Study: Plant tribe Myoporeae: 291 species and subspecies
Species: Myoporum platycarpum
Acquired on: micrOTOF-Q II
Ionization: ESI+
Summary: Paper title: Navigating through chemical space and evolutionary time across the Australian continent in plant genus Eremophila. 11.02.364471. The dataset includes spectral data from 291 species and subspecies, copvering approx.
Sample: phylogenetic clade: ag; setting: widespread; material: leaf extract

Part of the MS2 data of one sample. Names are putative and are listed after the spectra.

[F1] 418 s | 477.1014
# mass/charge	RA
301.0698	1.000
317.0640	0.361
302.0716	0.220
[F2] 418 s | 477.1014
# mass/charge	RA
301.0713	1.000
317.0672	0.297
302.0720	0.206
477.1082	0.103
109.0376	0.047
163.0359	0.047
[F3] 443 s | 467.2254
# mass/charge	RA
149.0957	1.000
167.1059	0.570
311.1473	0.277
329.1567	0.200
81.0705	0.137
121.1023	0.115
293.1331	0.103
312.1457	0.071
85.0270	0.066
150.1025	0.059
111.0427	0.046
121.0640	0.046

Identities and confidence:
F1 (477.1014): Likely formula C22H20O12 ([M+H]+, ion C22H21O12+). Class: Flavonoids.
Assigned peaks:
317.0640 C16H13O7+
301.0698 C16H13O6+
F2 (477.1014): Likely formula C22H20O12 ([M+H]+, ion C22H21O12+). Class: Flavonoids. Estimated probability 0.92.
Assigned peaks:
317.0672 C16H13O7+
301.0713 C16H13O6+
F3 (467.2254): The ion is C24H35O9+. Another ion of the same compound would help confirm this. Estimated probability 0.97.
Assigned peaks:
329.1567 C16H25O7+
311.1473 C16H23O6+
167.1059 C10H15O2+
149.0957 C10H13O+
121.1023 C9H13+
121.0640 C8H9O+
111.0427 C6H7O2+
85.0270 C4H5O2+
81.0705 C6H9+
